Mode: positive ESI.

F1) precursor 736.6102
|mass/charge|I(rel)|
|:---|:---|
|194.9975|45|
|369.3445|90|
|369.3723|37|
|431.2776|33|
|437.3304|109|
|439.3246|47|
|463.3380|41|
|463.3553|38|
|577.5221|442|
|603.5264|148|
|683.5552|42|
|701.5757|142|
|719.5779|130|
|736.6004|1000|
Unknown. It comes off at 8.2 min.

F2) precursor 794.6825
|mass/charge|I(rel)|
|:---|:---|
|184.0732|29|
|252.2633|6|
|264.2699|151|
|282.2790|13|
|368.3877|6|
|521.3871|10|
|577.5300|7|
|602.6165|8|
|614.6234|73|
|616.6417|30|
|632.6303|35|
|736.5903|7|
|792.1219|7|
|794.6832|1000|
C48H92NO7+; most likely C48H93NO8 as [M+H-H2O]+. No structure assigned. Class: Sphingolipids. (p = 0.97). It comes off at 8.4 min.
Fragment ions: 184.0732 C9H12O4+• | 264.2699 C18H34N+ | 282.2790 C18H36NO+ | 614.6234 C42H80NO+ loss of C6H12O6 | 616.6417 C42H82NO+ loss of C6H10O6 | 632.6303 C46H80+• | 794.6832 C48H92NO7+ precursor

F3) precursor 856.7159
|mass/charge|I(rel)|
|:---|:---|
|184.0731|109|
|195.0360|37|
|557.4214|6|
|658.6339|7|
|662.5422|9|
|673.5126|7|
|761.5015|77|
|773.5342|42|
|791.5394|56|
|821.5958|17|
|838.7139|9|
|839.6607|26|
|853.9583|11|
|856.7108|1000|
Level 3: PC O-42:2 | C50H98NO7P | [M+H]+. It comes off at 8.8 min.
Fragment ions: 184.0731 C5H15NO4P+ | 856.7108 C50H99NO7P+ precursor

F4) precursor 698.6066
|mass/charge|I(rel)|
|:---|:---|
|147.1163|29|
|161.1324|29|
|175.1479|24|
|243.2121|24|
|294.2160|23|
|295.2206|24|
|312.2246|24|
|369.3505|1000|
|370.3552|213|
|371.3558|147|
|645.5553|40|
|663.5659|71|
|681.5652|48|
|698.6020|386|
C45H80NO4+; most likely C45H76O4 as [M+NH4]+. No structure assigned. (p = 0.93). It comes off at 8.8 min.
Fragment ions: 369.3505 C27H45+ | 698.6020 C45H80NO4+ precursor

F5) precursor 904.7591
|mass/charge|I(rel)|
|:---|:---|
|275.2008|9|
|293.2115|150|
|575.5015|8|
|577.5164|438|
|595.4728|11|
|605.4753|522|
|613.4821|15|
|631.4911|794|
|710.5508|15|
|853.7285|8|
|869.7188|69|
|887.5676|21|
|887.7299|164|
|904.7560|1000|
Level 3: C55H98O8 | [M+NH4]+ | TG 52:4;O2 or isomer. Class: triacylglycerol. It comes off at 9.1 min.
Fragment ions: 293.2115 C18H29O3+ | 577.5164 C37H69O4+ | 605.4753 C37H65O6+ | 631.4911 C39H67O6+ | 887.7299 C55H99O8+ loss of NH3 | 904.7560 C55H102NO8+ precursor

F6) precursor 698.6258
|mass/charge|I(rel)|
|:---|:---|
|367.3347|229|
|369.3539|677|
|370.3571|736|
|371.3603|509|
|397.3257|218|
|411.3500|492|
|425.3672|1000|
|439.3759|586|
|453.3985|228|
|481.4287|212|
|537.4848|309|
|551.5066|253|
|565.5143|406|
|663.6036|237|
triacylglycerol; TG 39:0; C42H80O6; [M+NH4]+. It comes off at 9.4 min.
Fragment ions: 367.3347 C27H43+ | 369.3539 C27H45+ | 411.3500 C25H47O4+ | 481.4287 C30H57O4+ | 551.5066 C35H67O4+ loss of C7H17NO2

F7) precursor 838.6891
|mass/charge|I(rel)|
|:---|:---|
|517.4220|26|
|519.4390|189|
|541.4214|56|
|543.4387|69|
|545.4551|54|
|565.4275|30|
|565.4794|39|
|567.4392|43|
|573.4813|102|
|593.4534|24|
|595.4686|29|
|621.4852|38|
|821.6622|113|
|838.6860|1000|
Level 3: TG 50:7 | C53H88O6 | [M+NH4]+. It comes off at 9.4 min.
Fragment ions: 519.4390 C33H59O4+ | 543.4387 C35H59O4+ | 545.4551 C35H61O4+ | 565.4275 C37H57O4+ | 567.4392 C37H59O4+ | 621.4852 C41H65O4+ | 821.6622 C53H89O6+ loss of NH3 | 838.6860 C53H92NO6+ precursor

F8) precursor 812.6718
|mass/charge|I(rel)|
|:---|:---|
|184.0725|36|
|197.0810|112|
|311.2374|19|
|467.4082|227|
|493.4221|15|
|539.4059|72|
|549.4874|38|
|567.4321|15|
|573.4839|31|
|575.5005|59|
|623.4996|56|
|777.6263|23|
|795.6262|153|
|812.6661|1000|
Level 3: TG 48:6 | C51H86O6 | [M+NH4]+. Only the total of carbons and double bonds is known. It comes off at 9.5 min.
Fragment ions: 197.0810 C10H13O4+ | 311.2374 C22H31O+ | 467.4082 C29H55O4+ | 549.4874 C35H65O4+ | 575.5005 C37H67O4+

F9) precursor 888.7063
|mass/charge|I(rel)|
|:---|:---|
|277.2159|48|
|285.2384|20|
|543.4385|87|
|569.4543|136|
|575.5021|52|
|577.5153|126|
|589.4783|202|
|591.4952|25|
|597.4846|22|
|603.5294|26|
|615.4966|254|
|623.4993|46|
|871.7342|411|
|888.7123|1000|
[M+NH4]+ of TG 54:10, C57H90O6 (rule-based lipid annotation). It comes off at 9.5 min.
Fragment ions: 277.2159 C18H29O2+ | 543.4385 C35H59O4+ | 569.4543 C37H61O4+ | 575.5021 C37H67O4+ | 615.4966 C39H67O5+ | 888.7123 C57H94NO6+ precursor

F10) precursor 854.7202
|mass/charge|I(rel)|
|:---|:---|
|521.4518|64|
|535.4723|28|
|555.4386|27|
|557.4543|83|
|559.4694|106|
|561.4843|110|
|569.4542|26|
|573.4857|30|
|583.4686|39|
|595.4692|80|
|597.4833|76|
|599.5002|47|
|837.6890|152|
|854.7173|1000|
Level 4: C54H96NO6+. It comes off at 9.8 min.
Fragment ions: 535.4723 C34H63O4+ | 555.4386 C36H59O4+ | 557.4543 C36H61O4+ | 559.4694 C36H63O4+ | 569.4542 C37H61O4+ | 573.4857 C37H65O4+ | 595.4692 C39H63O4+ | 854.7173 C54H96NO6+ precursor

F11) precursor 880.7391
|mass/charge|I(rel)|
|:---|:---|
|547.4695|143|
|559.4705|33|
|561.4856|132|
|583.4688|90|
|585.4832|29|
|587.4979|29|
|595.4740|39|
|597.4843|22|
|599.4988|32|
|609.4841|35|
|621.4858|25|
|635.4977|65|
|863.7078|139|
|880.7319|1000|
[M+NH4]+ of TG 53:7, C56H94O6 (rule-based lipid annotation). Sum composition; the individual chains are not resolved. It comes off at 9.9 min.
Fragment ions: 547.4695 C35H63O4+ | 559.4705 C36H63O4+ | 561.4856 C36H65O4+ | 595.4740 C39H63O4+ | 621.4858 C41H65O4+ | 880.7319 C56H98NO6+ precursor

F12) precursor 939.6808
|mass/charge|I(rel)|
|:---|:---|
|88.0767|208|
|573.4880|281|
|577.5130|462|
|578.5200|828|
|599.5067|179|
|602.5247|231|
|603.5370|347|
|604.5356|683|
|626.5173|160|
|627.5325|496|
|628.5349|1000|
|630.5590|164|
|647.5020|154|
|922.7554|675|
Best ion formula, uncertain: C59H96KO6+. It comes off at 9.9 min.
Fragment ions: 573.4880 C37H65O4+ | 577.5130 C39H70K+ | 578.5200 C39H71K+• | 599.5067 C39H67O4+ | 602.5247 C39H70O4+• | 603.5370 C39H71O4+ | 604.5356 C41H73K+• | 626.5173 C43H71K+• | 627.5325 C41H71O4+ | 628.5349 C43H73K+• | 630.5590 C41H74O4+•

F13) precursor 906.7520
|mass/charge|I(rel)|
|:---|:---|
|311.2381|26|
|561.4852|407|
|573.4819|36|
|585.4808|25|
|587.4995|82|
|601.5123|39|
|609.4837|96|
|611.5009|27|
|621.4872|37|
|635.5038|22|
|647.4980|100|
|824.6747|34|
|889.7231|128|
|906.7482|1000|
Lipid: TG 55:8 (C58H96O6, [M+NH4]+). It comes off at 10.0 min.
Fragment ions: 311.2381 C22H31O+ | 561.4852 C36H65O4+ | 611.5009 C40H67O4+ | 621.4872 C41H65O4+ | 635.5038 C42H67O4+ | 824.6747 C52H90NO6+ loss of C6H10 | 906.7482 C58H100NO6+ precursor

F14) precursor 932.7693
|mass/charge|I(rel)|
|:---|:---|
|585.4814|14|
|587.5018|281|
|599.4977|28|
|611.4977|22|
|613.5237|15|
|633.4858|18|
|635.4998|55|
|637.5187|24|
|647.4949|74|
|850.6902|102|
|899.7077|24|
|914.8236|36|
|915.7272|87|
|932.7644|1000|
Precursor ion composition C60H102NO6+; no structure assigned. It comes off at 10.0 min.
Fragment ions: 587.5018 C38H67O4+ | 633.4858 C42H65O4+ | 637.5187 C42H69O4+ | 647.4949 C42H65NO4+• | 850.6902 C54H92NO6+ loss of C6H10 | 932.7644 C60H102NO6+ precursor

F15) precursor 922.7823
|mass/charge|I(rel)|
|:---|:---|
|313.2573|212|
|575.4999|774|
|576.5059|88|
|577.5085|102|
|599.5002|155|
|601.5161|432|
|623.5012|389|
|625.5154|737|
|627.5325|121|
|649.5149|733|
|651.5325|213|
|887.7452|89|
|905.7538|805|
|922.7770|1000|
Formula only (level 4): ion C59H104NO6+; adduct uncertain. It comes off at 10.2 min.
Fragment ions: 577.5085 C36H67NO4+• | 601.5161 C39H69O4+ | 623.5012 C41H67O4+ | 627.5325 C41H71O4+ | 651.5325 C43H71O4+ | 887.7452 C59H99O5+ loss of H2O + NH3 | 922.7770 C59H104NO6+ precursor

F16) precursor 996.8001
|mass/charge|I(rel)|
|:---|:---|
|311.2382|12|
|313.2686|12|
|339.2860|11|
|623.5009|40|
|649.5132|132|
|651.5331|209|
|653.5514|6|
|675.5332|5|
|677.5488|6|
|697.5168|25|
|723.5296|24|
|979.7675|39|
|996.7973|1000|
triacylglycerol; TG 62:12; C65H102O6; [M+NH4]+. Only the total of carbons and double bonds is known. It comes off at 10.2 min.
Fragment ions: 311.2382 C22H31O+ | 623.5009 C41H67O4+ | 651.5331 C43H71O4+ | 697.5168 C47H69O4+ | 996.7973 C65H106NO6+ precursor

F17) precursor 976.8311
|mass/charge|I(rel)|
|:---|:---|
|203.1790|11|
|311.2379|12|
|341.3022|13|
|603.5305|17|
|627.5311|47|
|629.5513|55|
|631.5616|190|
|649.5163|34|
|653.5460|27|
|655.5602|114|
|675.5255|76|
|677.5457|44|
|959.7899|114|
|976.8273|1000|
The ion is best explained as C63H110NO6+. It comes off at 10.6 min.
Fragment ions: 203.1790 C15H23+ | 311.2379 C22H31O+ | 629.5513 C41H73O4+ | 649.5163 C43H69O4+ | 675.5255 C44H69NO4+• | 976.8273 C63H110NO6+ precursor

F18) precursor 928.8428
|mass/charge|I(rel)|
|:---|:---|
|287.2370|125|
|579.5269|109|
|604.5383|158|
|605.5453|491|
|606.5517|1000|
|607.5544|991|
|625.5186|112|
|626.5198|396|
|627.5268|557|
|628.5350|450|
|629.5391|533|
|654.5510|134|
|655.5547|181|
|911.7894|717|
Unassigned. It comes off at 10.6 min.

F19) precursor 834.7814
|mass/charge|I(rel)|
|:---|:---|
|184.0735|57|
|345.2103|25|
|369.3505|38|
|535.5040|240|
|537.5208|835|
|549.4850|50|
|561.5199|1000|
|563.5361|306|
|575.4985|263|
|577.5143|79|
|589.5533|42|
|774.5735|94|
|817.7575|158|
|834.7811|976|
No confident match or formula. It comes off at 10.8 min.

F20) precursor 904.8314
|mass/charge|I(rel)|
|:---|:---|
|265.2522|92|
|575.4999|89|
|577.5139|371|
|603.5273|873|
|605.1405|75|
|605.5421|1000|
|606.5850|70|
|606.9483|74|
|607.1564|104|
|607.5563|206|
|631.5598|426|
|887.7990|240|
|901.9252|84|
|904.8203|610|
The ion is best explained as C57H110NO6+. It comes off at 10.9 min.
Fragment ions: 265.2522 C18H33O+ | 605.5421 C38H71NO4+• | 606.5850 C39H76NO3+

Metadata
Organism: Homo sapiens
Study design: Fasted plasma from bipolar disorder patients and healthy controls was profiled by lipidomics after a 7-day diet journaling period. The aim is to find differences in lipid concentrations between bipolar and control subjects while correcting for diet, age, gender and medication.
Material: fasted plasma
Method: positive mode QTOF
Clinical group: bipolar disorder (type I)
Data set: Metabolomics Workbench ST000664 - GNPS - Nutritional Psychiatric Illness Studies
Keywords: Metabolomics Workbench, ST000664, MS analysis
